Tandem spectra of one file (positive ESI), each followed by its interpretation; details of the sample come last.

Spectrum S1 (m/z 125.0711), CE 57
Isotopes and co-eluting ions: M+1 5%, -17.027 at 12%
[125.0711,100%] precursor
[84.0449,60%] C4H6NO+ (C2H3N lost)
[107.0608,9%] C6H7N2+ (H2O lost)
[83.9988,5%]
[106.9136,5%]
Call: The ion is C6H9N2O+. Estimated probability 0.98. Retention 3.6 min.

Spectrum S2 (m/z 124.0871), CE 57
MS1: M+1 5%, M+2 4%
[124.0870,100%] precursor
[83.0609,19%] C4H7N2+ (C2H3N lost)
[96.0445,12%]
[80.0500,3%] C5H6N+ (CH4N2 lost)
[74.0314,3%]
[104.9205,3%]
Call: The ion is C6H10N3+. Estimated probability 0.98. Retention 3.7 min.

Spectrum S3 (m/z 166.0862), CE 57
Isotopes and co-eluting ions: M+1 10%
[120.0809,100%] C8H10N+ (CH2O2 lost)
[103.0545,26%] C8H7+ (CH5NO2 lost)
[124.0871,11%]
[95.0494,5%] C6H7O+ (C3H5NO lost)
[91.0545,4%] C7H7+ (C2H5NO2 lost)
[79.0546,3%] C6H7+ (C3H5NO2 lost)
[131.0492,3%]
[166.0834,3%]
[93.0703,2%] C7H9+ (C2H3NO2 lost)
[105.0449,2%]
[107.0495,2%] C7H7O+ (C2H5NO lost)
[53.0392,2%] C4H5+ (C5H7NO2 lost)
[83.0607,2%]
[149.0594,1%]
Call: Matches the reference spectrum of Phenylalanine. Formula C9H11NO2, ion [M+H]+, structure C(=O)(O)C(N)Cc1ccccc1. (Carboxylic acids and derivatives). Retention 3.7 min.

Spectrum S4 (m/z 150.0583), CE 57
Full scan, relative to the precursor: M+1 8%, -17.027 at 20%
[56.0501,100%] C3H6N+ (C2H6O2S lost)
[61.0112,92%] C2H5S+ (C3H7NO2 lost)
[104.0530,70%] C4H10NS+ (CH2O2 lost)
[133.0318,55%] C5H9O2S+ (NH3 lost)
[102.0556,26%] C4H8NO2+ (CH4S lost)
[106.0369,10%]
[95.9470,9%]
[87.0268,9%] C4H7S+ (CH5NO2 lost)
[74.0606,8%] C3H8NO+ (C2H4OS lost)
Call: Methionine, C5H11NO2S, [M+H]+, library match (level 2). SMILES CSCCC(N)C(=O)O. Compound class: Carboxylic acids and derivatives. Retention 3.7 min.

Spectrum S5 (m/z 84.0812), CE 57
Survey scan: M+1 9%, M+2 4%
[84.0813,100%] precursor
[56.0501,34%] C3H6N+ (C2H4 lost)
[55.0549,3%] C4H7+ (CH3N lost)
Call: The ion is C5H10N+. Estimated probability 1.00. Retention 3.7 min.

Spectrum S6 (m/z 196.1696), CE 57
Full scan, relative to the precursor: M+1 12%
[196.1697,100%] precursor
[67.0548,6%] C5H7+ (C7H15NO lost)
[55.0548,5%] C4H7+ (C8H15NO lost)
[81.0703,5%] C6H9+ (C6H13NO lost)
[95.0860,4%] C7H11+ (C5H11NO lost)
[84.0449,3%] C4H6NO+ (C8H16 lost)
[79.0547,2%] C6H7+ (C6H15NO lost)
[69.0704,2%] C5H9+ (C7H13NO lost)
[91.0547,2%] C7H7+ (C5H15NO lost)
[93.0703,1%] C7H9+ (C5H13NO lost)
[84.0812,1%] C5H10N+ (C7H12O lost)
[70.0656,1%] C4H8N+ (C8H14O lost)
[56.0500,1%] C3H6N+ (C9H16O lost)
[83.0859,1%] C6H11+ (C6H11NO lost)
Call: Ion C12H22NO+, likely [M+H]+ of C12H21NO; structure open. Estimated probability 0.74. Retention 3.7 min.
Ranked candidates for C12H21NO [M+H]+: 5-[(E)-oct-1-enyl]pyrrolidin-2-one, CCCCCCC=CC1CCC(=O)N1: 0.16 | other: 0.84

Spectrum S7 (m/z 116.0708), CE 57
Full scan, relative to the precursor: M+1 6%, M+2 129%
[70.0656,100%] C4H8N+ (CH2O2 lost)
[116.0708,14%] precursor
[74.0969,4%]
Call: The ion is C5H10NO2+. Likely class: Carboxylic acids and derivatives. Possibly formed in the source. Estimated probability 1.00. Retention 3.7 min.

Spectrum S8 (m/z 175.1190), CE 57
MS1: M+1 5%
[70.0656,100%] C4H8N+ (C2H7N3O2 lost)
[175.1190,39%] precursor
[60.0562,27%]
[116.0707,24%] C5H10NO2+ (CH5N3 lost)
[130.0979,13%] C5H12N3O+ (CH3NO lost)
[151.9387,9%]
[158.0927,8%] C6H12N3O2+ (NH3 lost)
[92.9007,7%]
[72.0812,6%] C4H10N+ (C2H5N3O2 lost)
[112.0871,4%] C5H10N3+ (CH5NO2 lost)
[98.9849,3%]
[69.0857,2%]
Call: [M+H]+ of Arginine (C6H14N4O2); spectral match. N=C(N)NCCCC(N)C(=O)O. (Carboxylic acids and derivatives). Retention 3.7 min.

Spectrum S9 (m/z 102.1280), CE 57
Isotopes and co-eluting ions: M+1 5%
[102.1283,100%] precursor
[60.0814,43%] C3H10N+ (C3H6 lost)
[56.0500,18%]
[60.0448,11%]
[74.0606,9%]
[74.0968,8%] C4H12N+ (C2H4 lost)
[83.8940,6%]
[72.0815,6%] C4H10N+ (C2H6 lost)
Call: The ion is C6H16N+. Likely class: Organonitrogen compounds. Estimated probability 0.99. Retention 3.7 min.

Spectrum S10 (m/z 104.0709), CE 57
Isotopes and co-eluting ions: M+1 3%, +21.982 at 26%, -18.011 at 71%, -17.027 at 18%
[87.0445,100%] C4H7O2+ (NH3 lost)
[58.0658,55%] C3H8N+ (CH2O2 lost)
[69.0341,43%] C4H5O+ (H2O + NH3 lost)
[86.0603,36%] C4H8NO+ (H2O lost)
[104.0707,12%] precursor
[62.9298,8%]
[61.0112,7%]
[86.9543,7%]
Call: Ion C4H10NO2+, likely [M+H]+ of C4H9NO2; structure open. Estimated probability 0.93. Retention 3.7 min.
Ranked candidates for C4H9NO2 [M+H]+: gamma-Aminobutyric acid, NCCCC(=O)O: 0.44 | other: 0.56

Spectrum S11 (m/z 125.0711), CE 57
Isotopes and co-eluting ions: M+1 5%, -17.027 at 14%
[125.0712,100%] precursor
[84.0449,72%] C4H6NO+ (C2H3N lost)
[107.0605,7%] C6H7N2+ (H2O lost)
Call: The ion is C6H9N2O+. Estimated probability 0.98. Retention 3.7 min.

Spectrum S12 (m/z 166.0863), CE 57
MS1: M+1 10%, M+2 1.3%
[120.0810,100%] C8H10N+ (CH2O2 lost)
[103.0546,22%] C8H7+ (CH5NO2 lost)
[124.0871,12%]
[95.0495,4%]
[93.0704,3%] C7H9+ (C2H3NO2 lost)
[91.0547,3%] C7H7+ (C2H5NO2 lost)
[166.0839,3%]
[79.0548,3%] C6H7+ (C3H5NO2 lost)
[131.0495,3%] C9H7O+ (H2O + NH3 lost)
[107.0496,2%] C7H7O+ (C2H5NO lost)
[105.0449,2%]
[83.0607,2%]
[53.0392,1%]
[149.0598,1%]
Call: Putatively Phenylalanine (C9H11NO2, [M+H]+): c1ccccc1CC(N)C(=O)O. (Carboxylic acids and derivatives). Retention 3.7 min.

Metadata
Mass spectrometer: Thermo Q Exactive HF hybrid Orbitrap
Material: bacterial growth medium
Dose: 20 µM
Medium: Brain Heart Infusion
Run type: medium control
This injection: factor: Bifonazole; chromatography: HILIC; ACQUITY UPLC BEH Amide (150 x 2.1mm,1.7um)
Study: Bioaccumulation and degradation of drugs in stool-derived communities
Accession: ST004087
